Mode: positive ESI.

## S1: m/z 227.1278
119.0857 <6.3> C9H11+ (loss of C3H8O4); 121.1013 <100.0> C9H13+ (loss of C3H6O4); 122.1046 <10.8>; 123.0805 <5.8> C8H11O+ (loss of C4H8O3); 135.1169 <4.1> C10H15+ (loss of C2H4O4); 145.1013 <4.2> C11H13+ (loss of CH6O4); 149.0961 <5.5> C10H13O+ (loss of C2H6O3); 163.1116 <23.1> C11H15O+ (loss of CH2O2 + H2O); 181.1223 <14.2> C11H17O2+ (loss of CH2O2); 191.1068 <18.8> C12H15O2+ (loss of 2 H2O); 209.1173 <5.7> C12H17O3+ (loss of H2O); 227.1275 <9.8> C12H19O4+ (precursor)
Call: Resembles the [M+H]+ spectrum of 2-Methyl-3-methoxy-4-phenylbutyric acid (COC(Cc1ccccc1)C(C)C(=O)O, m/z 209.1172); the precursor differs by +H2O. Ion formula C12H19O4+. Treat the relationship as a lead only. Retention 2.6 min.

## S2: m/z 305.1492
70.0654 <4.7> C4H8N+; 160.0757 <100.0> C10H10NO+ (loss of C6H11NO3); 161.0790 <13.1>; 269.1282 <4.5> C16H17N2O2+ (loss of 2 H2O); 287.1389 <26.0> C16H19N2O3+ (loss of H2O); 288.1423 <4.7>
Call: Likely formula C16H20N2O4 ([M+H]+, ion C16H21N2O4+). Class: Indoles and derivatives. Confidence 1.00. Retention 2.6 min.
Chance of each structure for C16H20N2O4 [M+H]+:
- O=C(O)CCCCC(=O)NCCc1c[nH]c2ccc(O)cc12 (in silico), p=0.20
- none of these, p=0.80

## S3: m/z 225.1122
91.0542 <10.1> C7H7+ (loss of C5H10O4); 119.0857 <100.0> C9H11+ (loss of C3H6O4); 120.0890 <10.0>; 121.1013 <27.6> C9H13+ (loss of C3H4O4); 123.0805 <11.0> C8H11O+ (loss of C4H6O3); 133.1014 <25.0> C10H13+ (loss of C2H4O4); 137.0963 <28.1> C9H13O+ (loss of C3H4O3); 147.0806 <9.0> C10H11O+ (loss of C2H6O3); 149.0962 <10.4> C10H13O+ (loss of C2H4O3); 161.0960 <33.5> C11H13O+ (loss of CH2O2 + H2O); 163.1117 <8.7> C11H15O+ (loss of CH2O3); 165.0911 <29.5> C10H13O2+ (loss of C2H4O2); 179.1068 <37.8> C11H15O2+ (loss of CH2O2); 189.0912 <7.5> C12H13O2+ (loss of 2 H2O)
Call: Composition C12H17O4+; not identified further. Confidence 1.00. Retention 2.7 min.

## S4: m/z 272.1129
70.0655 <14.6>; 84.0809 <14.0>; 99.0441 <20.7> C5H7O2+ (loss of C7H11NO4); 116.0709 <21.2>; 127.0756 <18.0> C7H11O2+ (loss of C5H7NO4); 149.0961 <16.3> C10H13O+ (loss of C2H5NO5); 159.0804 <39.7> C11H11O+ (loss of CH7NO5); 173.0964 <19.3>; 191.0704 <42.8> C11H11O3+ (loss of CH7NO3); 209.0810 <100.0> C11H13O4+ (loss of CH5NO2); 219.0652 <47.3> C12H11O4+ (loss of 2 H2O + NH3); 219.1016 <27.2>; 237.0756 <36.4> C12H13O5+ (loss of H2O + NH3); 237.1122 <16.9>
Call: Composition C12H18NO6+; not identified further. Confidence 0.97. Retention 2.7 min.

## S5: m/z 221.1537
69.0702 <30.6> C5H9+ (loss of C9H12O2); 73.0650 <34.8> C4H9O+ (loss of C10H12O); 95.0855 <9.7> C7H11+ (loss of C7H10O2); 97.0648 <9.8> C6H9O+ (loss of C8H12O); 107.0856 <7.5> C8H11+ (loss of C6H10O2); 115.0755 <55.2> C6H11O2+ (loss of C8H10); 119.0858 <73.8> C9H11+ (loss of C5H10O2); 120.0890 <7.8>; 121.1014 <10.3> C9H13+ (loss of C5H8O2); 133.1014 <7.4> C10H13+ (loss of C4H8O2); 159.1169 <100.0> C12H15+ (loss of C2H6O2); 160.1202 <15.4>; 161.1325 <27.0> C12H17+ (loss of C2H4O2); 203.1432 <13.0> C14H19O+ (loss of H2O)
Call: Composition C14H21O2+; not identified further. Confidence 1.00. Retention 2.8 min.

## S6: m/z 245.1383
55.0547 <22.9> C4H7+ (loss of C8H14O5); 57.0340 <13.4>; 67.0545 <12.6> C5H7+ (loss of C7H14O5); 81.0700 <8.8> C6H9+ (loss of C6H12O5); 83.0856 <22.5> C6H11+ (loss of C6H10O5); 97.1012 <82.9> C7H13+ (loss of C5H8O5); 107.0856 <23.2> C8H11+ (loss of C4H10O5); 124.0872 <12.3>; 125.0963 <100.0> C8H13O+ (loss of C4H8O4); 135.0806 <8.8> C9H11O+ (loss of C3H10O4); 171.1016 <27.0> C9H15O3+ (loss of C3H6O2); 189.1124 <52.3> C9H17O4+ (loss of C3H4O); 227.1277 <31.8> C12H19O4+ (loss of H2O); 245.1383 <52.8> C12H21O5+ (precursor)
Call: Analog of Azelaic acid (O=C(O)CCCCCCCC(=O)O); mass difference +56.0262, +C3H4O. That gives C12H20O5 ([M+H]+). The formula is firmer than the structure. Retention 2.9 min.

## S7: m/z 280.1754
55.0547 <6.6> C4H7+; 83.0856 <8.5> C6H11+ (loss of C6H15NO6); 86.0965 <26.4> C5H12N+ (loss of C7H14O6); 97.1012 <39.4> C7H13+ (loss of C5H13NO6); 107.0856 <10.1> C8H11+ (loss of C4H15NO6); 125.0963 <58.2> C8H13O+ (loss of C4H13NO5); 135.0806 <5.9> C9H11O+ (loss of C3H15NO5); 171.1016 <27.3> C9H15O3+ (loss of C3H11NO3); 189.1124 <55.3> C9H17O4+ (loss of C3H9NO2); 190.1156 <6.9>; 227.1277 <100.0> C12H19O4+ (loss of 2 H2O + NH3); 228.1311 <15.7>; 245.1383 <81.7> C12H21O5+ (loss of H2O + NH3); 246.1415 <11.6>
Call: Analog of MG 9:1;O2; mass difference +17.0265, +H3N. Ion formula C12H26NO6+. The link is tentative. Retention 2.9 min.

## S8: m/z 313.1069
121.0285 <10.9> C7H5O2+ (loss of C11H12O3); 147.0444 <4.8> C9H7O2+ (loss of C9H10O3); 168.1020 <5.1>; 211.0757 <7.9> C14H11O2+ (loss of C4H6O3); 249.0908 <4.3> C17H13O2+ (loss of CH2O2 + H2O); 253.0859 <28.5> C16H13O3+ (loss of C2H4O2); 254.0897 <4.1>; 267.1015 <7.6> C17H15O3+ (loss of CH2O2); 277.0858 <50.9> C18H13O3+ (loss of 2 H2O); 278.0895 <12.0>; 295.0964 <100.0> C18H15O4+ (loss of H2O); 296.0999 <22.2>
Call: Likely formula C18H16O5 ([M+H]+, ion C18H17O5+). Confidence 0.96. Retention 3.0 min.

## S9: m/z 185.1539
71.0494 <21.2> C4H7O+ (loss of C7H14O); 81.0700 <28.7> C6H9+ (loss of C5H12O2); 84.9598 <61.0>; 99.0804 <100.0> C6H11O+ (loss of C5H10O); 107.0855 <28.3> C8H11+ (loss of C3H10O2); 109.0648 <14.9>; 109.1013 <17.7> C8H13+ (loss of C3H8O2); 111.0806 <14.5> C7H11O+ (loss of C4H10O); 117.9798 <15.5>; 121.1013 <15.6> C9H13+ (loss of C2H8O2); 125.0962 <14.8> C8H13O+ (loss of C3H8O); 143.9970 <17.5>; 149.1323 <17.1> C11H17+ (loss of 2 H2O); 167.1429 <15.6> C11H19O+ (loss of H2O)
Call: Likely formula C11H20O2 ([M+H]+, ion C11H21O2+). Confidence 0.92. Retention 3.1 min.

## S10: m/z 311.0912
121.0286 <16.3> C7H5O2+ (loss of C11H10O3); 125.0599 <6.3> C7H9O2+ (loss of C11H6O3); 125.0962 <6.4>; 147.0443 <44.5> C9H7O2+ (loss of C9H8O3); 209.1174 <7.2>; 219.0803 <6.8> C16H11O+ (loss of C2H4O4); 223.0752 <64.5> C15H11O2+ (loss of C3H4O3); 224.0784 <11.8>; 233.0593 <6.5> C16H9O2+ (loss of C2H6O3); 237.0910 <29.4> C16H13O2+ (loss of C2H2O3); 251.0702 <100.0> C16H11O3+ (loss of C2H4O2); 252.0736 <19.5>; 265.0857 <16.7> C17H13O3+ (loss of CH2O2); 293.0805 <6.2> C18H13O4+ (loss of H2O)
Call: Composition C18H15O5+; not identified further. Confidence 0.99. Retention 3.1 min.

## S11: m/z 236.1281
71.0493 <5.6> C4H7O+ (loss of C9H11NO2); 86.0965 <17.6>; 120.0809 <100.0> C8H10N+ (loss of C5H8O3); 121.0843 <8.6>; 126.1279 <14.6>; 139.0756 <4.6>; 166.0863 <50.9> C9H12NO2+ (loss of C4H6O); 167.0896 <4.7>; 191.0597 <6.0>; 236.1276 <4.5> C13H18NO3+ (precursor)
Call: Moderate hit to Phe-C4:0, CCCC(=O)NC(Cc1ccccc1)C(=O)O; C13H17NO3 as [M+H]+. The formula is firmer than the structure. Retention 3.4 min.

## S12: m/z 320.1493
69.0702 <8.1> C5H9+; 81.0700 <11.6> C6H9+; 93.0699 <8.8> C7H9+; 95.0854 <10.1> C7H11+; 97.0647 <10.6> C6H9O+; 108.0807 <10.1> C7H10N+; 111.0805 <12.1> C7H11O+; 121.1013 <8.7> C9H13+ (loss of C8H9NO5); 147.1172 <11.6> C11H15+ (loss of C6H7NO5); 246.1483 <9.7> C15H20NO2+ (loss of C2H2O3); 274.1435 <100.0> C16H20NO3+ (loss of CH2O2); 275.1468 <16.9>; 302.1383 <31.1> C17H20NO4+ (loss of H2O); 320.1492 <31.9> C17H22NO5+ (precursor)
Call: Likely formula C17H21NO5 ([M+H]+, ion C17H22NO5+). Confidence 0.92. Retention 3.4 min.
Chance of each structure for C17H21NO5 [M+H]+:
- C=C1CC(C2CCC3N2C(=O)CCC32CC(C)C(=O)O2)OC1=O, p=0.07
- Microansamycin B, CC1CC2OC2CCC2CC(=O)C=C3NC(=O)C(C)(C1=O)C32O, p=0.05
- Microansamycin A, CC1CC(O)C2CCC3CC(=O)C=C4NC(=O)C(C)(C1=O)C43O2, p=0.04
- none of these, p=0.84

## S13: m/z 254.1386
99.0441 <9.6> C5H7O2+ (loss of C8H13NO2); 107.0855 <8.7> C8H11+ (loss of C5H9NO4); 109.1013 <9.5> C8H13+ (loss of C5H7NO4); 111.0440 <10.0> C6H7O2+ (loss of C7H13NO2); 123.0804 <14.0> C8H11O+ (loss of C5H9NO3); 145.1013 <21.1> C11H13+ (loss of C2H7NO4); 163.0754 <27.2> C10H11O2+ (loss of C3H9NO2); 167.0856 <56.8>; 191.1069 <100.0> C12H15O2+ (loss of CH5NO2); 192.1102 <20.2>; 219.1017 <96.1> C13H15O3+ (loss of H2O + NH3); 220.1049 <10.6>; 227.1277 <16.1> C12H19O4+ (loss of HCN); 254.1387 <65.2> C13H20NO4+ (precursor)
Call: Likely formula C13H16O4 ([M+NH4]+, ion C13H20NO4+). Confidence 0.96. Retention 3.5 min.
Chance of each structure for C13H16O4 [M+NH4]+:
- Ibuprofen carboxy acid, CC(Cc1ccc(C(C)C(=O)O)cc1)C(=O)O, p=0.48
- none of these, p=0.52

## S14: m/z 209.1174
67.0545 <25.0> C5H7+ (loss of C7H10O3); 79.0544 <38.7> C6H7+ (loss of C6H10O3); 81.0700 <37.6> C6H9+ (loss of C6H8O3); 93.0699 <68.9> C7H9+ (loss of C5H8O3); 95.0855 <76.5> C7H11+ (loss of C5H6O3); 105.0336 <46.2> C7H5O+ (loss of C5H12O2); 107.0855 <53.2> C8H11+ (loss of C4H6O3); 121.1013 <26.9> C9H13+ (loss of C3H4O3); 133.1014 <30.5>; 135.1170 <86.8> C10H15+ (loss of C2H2O3); 145.1013 <58.1> C11H13+ (loss of CH2O2 + H2O); 149.0598 <100.0> C9H9O2+ (loss of C3H8O); 151.1118 <33.7>; 163.1116 <64.8> C11H15O+ (loss of CH2O2)
Call: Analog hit: Dihydroactinidiolide | CC1(C)CCCC2(C)OC(=O)C=C12 | [M+H]+ | delta +27.9949 | +CO. So [M+H]+ of C12H16O3. The scaffold is a hypothesis. Retention 3.5 min.

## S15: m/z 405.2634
95.0856 <15.0> C7H11+; 145.1013 <20.7> C11H13+; 173.1328 <14.9> C13H17+; 174.0527 <34.1>; 191.0542 <82.2>; 209.1541 <15.9> C13H21O2+ (loss of C11H16O3); 219.1379 <26.0> C14H19O2+ (loss of C10H18O3); 237.1482 <51.5> C14H21O3+ (loss of C10H16O2); 255.1591 <100.0> C14H23O4+ (loss of C10H14O); 301.1551 <25.7>; 323.2376 <25.5> C23H31O+ (loss of CH6O4); 351.2329 <13.6> C24H31O2+ (loss of 3 H2O); 369.2426 <22.8> C24H33O3+ (loss of 2 H2O); 387.2541 <16.9> C24H35O4+ (loss of H2O)
Call: Likely formula C24H36O5 ([M+H]+, ion C24H37O5+). Confidence 0.91. Retention 3.7 min.
Chance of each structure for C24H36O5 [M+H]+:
- 7beta-hydroxy-3,12-dioxo-5beta-cholan-24-oate, CC(CCC(=O)O)C1CCC2C3C(O)CC4CC(=O)CCC4(C)C3CC(=O)C12C, p=0.08
- 3alpha,11-Dihydroxy-12-oxo-5beta-chol-9(11)-en-24-oic Acid, CC(CCC(=O)O)C1CCC2C3CCC4CC(O)CCC4(C)C3=C(O)C(=O)C12C, p=0.08
- 3alpha-Hydroxy-1,7-dioxo-5beta-cholan-24-oic Acid, CC(CCC(=O)O)C1CCC2C3C(=O)CC4CC(O)CC(=O)C4(C)C3CCC12C, p=0.04
- none of these, p=0.80

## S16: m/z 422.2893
81.0699 <39.4> C6H9+; 109.1014 <26.6> C8H13+; 145.1015 <59.0> C11H13+; 155.1065 <32.3> C9H15O2+; 173.1174 <40.1> C9H17O3+; 195.1386 <37.5> C12H19O2+; 277.2171 <23.3> C18H29O2+ (loss of C6H11NO3); 323.2370 <100.0> C23H31O+ (loss of CH9NO4); 351.2316 <41.0> C24H31O2+ (loss of H9NO3); 369.2425 <65.5> C24H33O3+ (loss of 2 H2O + NH3); 371.2585 <27.5>; 387.2528 <77.5> C24H35O4+ (loss of H2O + NH3); 388.2569 <26.6>; 405.2640 <23.8> C24H37O5+ (loss of NH3)
Call: Composition C24H40NO5+; not identified further. Class: Steroids and steroid derivatives. Confidence 1.00. Retention 3.7 min.

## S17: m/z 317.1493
99.0440 <8.8> C5H7O2+; 201.0548 <13.8> C12H9O3+ (loss of C5H12N2O); 229.1335 <100.0> C14H17N2O+ (loss of C3H4O3); 230.1371 <20.0>; 255.1488 <14.5> C16H19N2O+ (loss of CH2O3); 257.1283 <42.8> C15H17N2O2+ (loss of C2H4O2); 258.1317 <7.6>; 263.1639 <14.1>; 271.1439 <34.1> C16H19N2O2+ (loss of CH2O2); 272.1473 <9.2>; 289.1546 <42.7> C16H21N2O3+ (loss of CO); 290.1578 <9.0>; 299.1389 <19.2> C17H19N2O3+ (loss of H2O); 317.1497 <10.4> C17H21N2O4+ (precursor)
Call: Likely formula C17H20N2O4 ([M+H]+, ion C17H21N2O4+). Confidence 0.78. Retention 3.8 min.

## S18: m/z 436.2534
83.0856 <33.5> C6H11+; 97.1012 <19.4> C7H13+; 125.0963 <44.8> C8H13O+; 130.0655 <17.9>; 144.0445 <40.6>; 157.0858 <17.7> C8H13O3+; 175.0967 <45.5> C8H15O4+; 189.1124 <46.6> C9H17O4+; 213.1121 <55.7> C11H17O4+; 227.1277 <70.0> C12H19O4+; 231.1226 <100.0> C11H19O5+; 245.1384 <82.9> C12H21O5+ (loss of C8H17NO4); 255.1492 <19.1>; 401.2167 <57.2> C20H33O8+ (loss of H2O + NH3)
Call: Composition C20H38NO9+; not identified further. Class: Glycerolipids. Confidence 0.99. Retention 3.8 min.

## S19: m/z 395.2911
67.0545 <12.8> C5H7+; 70.0654 <100.0> C4H8N+; 81.0700 <11.6> C6H9+; 87.0917 <36.7> C4H11N2+; 88.0757 <13.5> C4H10NO+; 95.0855 <9.4> C7H11+; 109.1013 <8.2> C8H13+; 163.0754 <7.7> C10H11O2+; 245.1896 <7.9> C17H25O+ (loss of C5H14N2O3); 330.2429 <13.5> C21H32NO2+ (loss of CH7NO2); 359.2694 <25.5> C22H35N2O2+ (loss of 2 H2O); 360.2727 <7.2>; 377.2798 <28.7> C22H37N2O3+ (loss of H2O); 395.2901 <13.2> C22H39N2O4+ (precursor)
Call: Likely formula C22H38N2O4 ([M+H]+, ion C22H39N2O4+). Confidence 0.82. Retention 3.8 min.

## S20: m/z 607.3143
148.0759 <21.6> C9H10NO+; 166.0863 <100.0> C9H12NO2+; 167.0896 <6.9>; 168.1019 <8.7> C9H14NO2+; 180.1021 <12.9> C10H14NO2+; 273.1598 <4.8> C16H21N2O2+; 291.1703 <20.7> C16H23N2O3+; 301.1545 <7.9> C17H21N2O3+
Call: Composition C33H43N4O7+; not identified further. Confidence 0.97. Retention 3.9 min.

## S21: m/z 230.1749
69.0701 <4.8> C5H9+ (loss of C7H15NO3); 71.0858 <16.3> C5H11+ (loss of C7H13NO3); 86.0965 <100.0> C5H12N+ (loss of C7H12O3); 87.0997 <5.2>; 99.0804 <9.4> C6H11O+ (loss of C6H13NO2); 132.1021 <51.6> C6H14NO2+ (loss of C6H10O); 184.1695 <6.8> C11H22NO+ (loss of CH2O2)
Call: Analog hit: Leu-C7:0 | CCCCCCC(=O)NC(CC(C)C)C(=O)O | [M+H]+ | delta -14.0157 | -CH2. Formula C12H23NO3, [M+H]+. Probably one CH2 fewer (demethylated form or lower homolog); the site is not known. Retention 3.9 min.

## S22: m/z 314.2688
67.0545 <22.2> C5H7+; 69.0702 <16.3> C5H9+; 81.0699 <48.2> C6H9+; 95.0855 <56.3> C7H11+; 97.1011 <20.5> C7H13+; 107.0856 <18.4> C8H11+; 109.1012 <21.1> C8H13+; 121.1014 <17.3> C9H13+ (loss of C9H23NO3); 140.1071 <34.0> C8H14NO+ (loss of C10H22O2); 141.1277 <14.6> C9H17O+ (loss of C9H19NO2); 158.1176 <61.4> C8H16NO2+ (loss of C10H20O); 279.2321 <25.4> C18H31O2+ (loss of H2O + NH3); 296.2584 <57.8> C18H34NO2+ (loss of H2O); 314.2688 <100.0> C18H36NO3+ (precursor)
Call: Composition C18H36NO3+; not identified further. Confidence 1.00. Retention 4.1 min.

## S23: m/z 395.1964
71.0495 <4.5> C4H7O+; 91.8884 <6.9>; 95.8940 <4.0>; 107.0491 <35.4> C7H7O+; 107.0858 <5.4> C8H11+; 108.0528 <4.7>; 125.0964 <4.7> C8H13O+; 152.0706 <4.9> C8H10NO2+; 229.1333 <25.2> C14H17N2O+ (loss of C9H10O3); 289.1546 <100.0> C16H21N2O3+ (loss of C7H6O); 290.1575 <14.5>
Call: Likely formula C23H26N2O4 ([M+H]+, ion C23H27N2O4+). Confidence 0.95. Retention 4.1 min.

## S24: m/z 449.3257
69.0702 <8.9> C5H9+; 81.0699 <12.0> C6H9+; 95.0855 <9.0> C7H11+; 97.1012 <17.4> C7H13+; 109.1011 <14.1> C8H13+; 145.1015 <18.5> C11H13+; 159.1166 <13.0> C12H15+; 213.1640 <24.9> C16H21+; 231.1740 <17.3> C16H23O+; 253.1947 <9.7>; 271.2054 <12.1> C19H27O+ (loss of C8H18O4); 395.2943 <21.0> C27H39O2+ (loss of 3 H2O); 413.3047 <100.0> C27H41O3+ (loss of 2 H2O); 414.3085 <33.6>
Call: Composition C27H45O5+; not identified further. Class: Steroids and steroid derivatives. Confidence 0.99. Retention 4.2 min.
Chance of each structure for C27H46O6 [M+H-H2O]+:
- CC(CCCC(C)C1C(O)CC2C3C(O)CC4CC(O)CCC4(C)C3CC(O)C21C)C(=O)O, p=0.43
- CC(CCC(O)C(C)C(=O)O)C1C(O)CC2C3C(O)CC4CC(O)CCC4(C)C3CCC21C, p=0.03
- CC(CCCC(C)C1CCC2C3C(O)CC4CC(O)C(O)CC4(C)C3CC(O)C12C)C(=O)O, p=0.03
- none of these, p=0.51

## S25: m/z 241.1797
69.0703 <12.4> C5H9+ (loss of C9H16O3); 71.0857 <49.5> C5H11+ (loss of C9H14O3); 83.0857 <9.7> C6H11+ (loss of C8H14O3); 91.8885 <17.8>; 95.0855 <31.3> C7H11+ (loss of C7H14O3); 99.0443 <11.5> C5H7O2+ (loss of C9H18O); 99.0805 <29.1> C6H11O+ (loss of C8H14O2); 100.1121 <13.3>; 107.0856 <64.5> C8H11+ (loss of C6H14O3); 109.1015 <9.2> C8H13+ (loss of C6H12O3); 125.0963 <100.0> C8H13O+ (loss of C6H12O2); 143.1068 <13.5> C8H15O2+ (loss of C6H10O); 149.0962 <11.3>; 198.2232 <8.9>
Call: Composition C14H25O3+; not identified further. Confidence 0.93. Retention 4.2 min.

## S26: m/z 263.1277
55.0547 <68.1> C4H7+; 56.0582 <4.3>; 83.0856 <100.0> C6H11+ (loss of C9H8O4); 84.0891 <5.1>; 125.0601 <4.9> C7H9O2+ (loss of C8H10O2); 129.0913 <9.9> C7H13O2+ (loss of C8H6O2); 135.0442 <82.1> C8H7O2+ (loss of C7H12O2); 136.0478 <7.3>; 165.0911 <4.9> C10H13O2+ (loss of C5H6O2); 183.1021 <7.8> C10H15O3+ (loss of C5H4O)
Call: Composition C15H19O4+; not identified further. Confidence 1.00. Retention 4.2 min.
Chance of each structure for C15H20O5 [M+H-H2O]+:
- 3-(4-carboxy-4-methylpentoxy)-4-methylbenzoic acid, Cc1ccc(C(=O)O)cc1OCCCC(C)(C)C(=O)O, p=0.30
- none of these, p=0.70

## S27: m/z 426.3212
81.0701 <10.2> C6H9+; 91.8878 <7.6>; 95.0856 <7.9> C7H11+; 107.0855 <11.8> C8H11+; 119.0857 <7.8> C9H11+; 145.1014 <11.0> C11H13+; 147.1169 <9.3> C11H15+; 159.1170 <14.3> C12H15+; 213.1638 <9.1> C16H21+; 245.1537 <7.2>; 355.2628 <100.0> C24H35O2+ (loss of H9NO3); 356.2666 <26.4>; 373.2735 <35.3> C24H37O3+ (loss of 2 H2O + NH3); 374.2770 <11.6>
Call: Composition C24H44NO5+; not identified further. Confidence 1.00. Retention 4.3 min.

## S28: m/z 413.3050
81.0700 <12.4> C6H9+; 97.1012 <20.7> C7H13+; 109.1012 <14.1> C8H13+; 145.1012 <21.3> C11H13+; 157.1014 <13.0> C12H13+; 209.1177 <21.3> C12H17O3+; 252.1867 <20.0> C19H24+•; 253.1952 <28.7> C19H25+ (loss of C8H16O3); 347.0837 <15.9>; 353.2477 <15.0> C24H33O2+ (loss of C3H8O); 379.2494 <14.1>; 395.2938 <100.0> C27H39O2+ (loss of H2O); 396.2968 <38.1>; 413.3048 <71.9> C27H41O3+ (precursor)
Call: Composition C27H41O3+; not identified further. Class: Steroids and steroid derivatives. Confidence 1.00. Retention 4.3 min.
Chance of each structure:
- Calcipotriol, C=C1C(=CC=C2CCCC3(C)C2CCC3C(C)C=CC(O)C2CC2)CC(O)CC1O as [M+H]+, p=0.27
- CC(CCCC(C)C1C(O)CC2C3C(O)C=C4CC(O)CCC4(C)C3CCC21C)C(=O)O as [M+H-2H2O]+ (in silico), p=0.03
- none of these, p=0.70

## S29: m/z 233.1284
146.0965 <1.3> C10H12N+ (loss of C3H5NO2); 150.0915 <3.7> C9H12NO+ (loss of C4H5NO); 162.0787 <2.4> C9H10N2O+•; 163.0864 <3.8> C9H11N2O+ (loss of C4H6O); 164.1072 <3.3> C10H14NO+ (loss of C3H3NO); 164.9301 <3.1>; 173.1075 <1.4> C11H13N2+ (loss of C2H4O2); 174.0914 <4.9> C11H12NO+ (loss of C2H5NO); 190.1104 <3.7> C11H14N2O+•; 191.1182 <22.8> C11H15N2O+ (loss of C2H2O); 192.1020 <6.8> C11H14NO2+ (loss of C2H3N); 192.1214 <3.2>; 215.1178 <2.7> C13H15N2O+ (loss of H2O); 233.1284 <100.0> C13H17N2O2+ (precursor)
Call: Likely formula C13H16N2O2 ([M+H]+, ion C13H17N2O2+). Confidence 0.95. Retention 4.3 min.

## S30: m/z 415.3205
81.0701 <21.4> C6H9+; 95.0856 <21.6> C7H11+; 107.0858 <17.9> C8H11+; 119.0860 <17.2> C9H11+; 133.1016 <22.3> C10H13+; 145.1015 <23.2> C11H13+; 147.1172 <18.8> C11H15+; 159.1170 <17.6> C12H15+; 161.1329 <21.1> C12H17+; 213.1644 <19.5> C16H21+; 241.1959 <19.7> C18H25+ (loss of C9H18O3); 397.3102 <100.0> C27H41O2+ (loss of H2O); 398.3129 <33.1>; 415.3212 <19.8> C27H43O3+ (precursor)
Call: Composition C27H43O3+; not identified further. Confidence 1.00. Retention 4.4 min.

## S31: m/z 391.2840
57.0703 <10.3> C4H9+; 71.0858 <12.2> C5H11+; 95.0854 <8.0> C7H11+; 107.0855 <8.3> C8H11+; 121.1013 <9.9> C9H13+; 147.1168 <9.1> C11H15+; 149.0234 <100.0> C8H5O3+; 167.0338 <8.0> C8H7O4+; 215.1794 <25.5> C16H23+ (loss of C8H16O4); 309.2576 <10.6> C23H33+ (loss of CH6O4); 327.2680 <35.2> C23H35O+ (loss of CH2O2 + H2O); 328.2720 <7.8>; 355.2631 <18.8> C24H35O2+ (loss of 2 H2O); 373.2737 <13.8> C24H37O3+ (loss of H2O)
Call: Likely formula C24H38O4 ([M+H]+, ion C24H39O4+). Confidence 0.85. Retention 4.4 min.
Chance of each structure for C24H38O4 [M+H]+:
- Dioctyl Phthalate, CCCCCCCCOC(=O)c1ccccc1C(=O)OCCCCCCCC, p=0.09
- Diisooctyl phthalate, CC(C)CCCCCOC(=O)c1ccccc1C(=O)OCCCCCC(C)C, p=0.05
- 12-Ketolithocholic acid, CC(CCC(=O)O)C1CCC2C3CCC4CC(O)CCC4(C)C3CC(=O)C12C, p=0.04
- 3beta-Hydroxy-11-oxo-5beta-cholan-24-oic Acid, CC(CCC(=O)O)C1CCC2C3CCC4CC(O)CCC4(C)C3C(=O)CC12C, p=0.03
- none of these, p=0.79

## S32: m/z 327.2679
93.0698 <12.4> C7H9+; 95.0854 <12.1> C7H11+; 107.0856 <17.7> C8H11+; 119.0857 <11.5> C9H11+; 121.1012 <10.2> C9H13+; 133.1013 <10.9> C10H13+ (loss of C13H22O); 147.1170 <31.7> C11H15+ (loss of C12H20O); 149.1324 <16.6> C11H17+ (loss of C12H18O); 161.1324 <47.4> C12H17+ (loss of C11H18O); 201.1642 <15.3> C15H21+ (loss of C8H14O); 275.2002 <12.1>; 293.2105 <17.9>; 309.2573 <30.6> C23H33+ (loss of H2O); 327.2678 <100.0> C23H35O+ (precursor)
Call: Composition C23H35O+; not identified further. Class: Steroids and steroid derivatives. Confidence 1.00. Retention 4.5 min.

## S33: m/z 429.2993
90.9766 <40.2>; 95.0855 <10.5> C7H11+; 97.1012 <10.6> C7H13+; 109.1013 <21.6> C8H13+; 158.9640 <23.2>; 226.9514 <20.2>; 286.1921 <26.0> C19H26O2+•; 287.1991 <10.4>; 393.2786 <16.7> C27H37O2+ (loss of 2 H2O); 395.2942 <15.2>; 411.2895 <42.1> C27H39O3+ (loss of H2O); 412.2922 <10.0>; 413.3049 <20.8>; 429.2998 <100.0> C27H41O4+ (precursor)
Call: Composition C27H41O4+; not identified further. Confidence 0.90. Retention 4.6 min.

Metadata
Organism: Homo sapiens
MS platform: Q Exactive
Study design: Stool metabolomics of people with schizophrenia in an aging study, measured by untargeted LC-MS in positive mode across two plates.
Method: positive mode, Q Exactive
Clinical group: schizophrenia
Material: stool
Data set: Schizophrenia and aging study
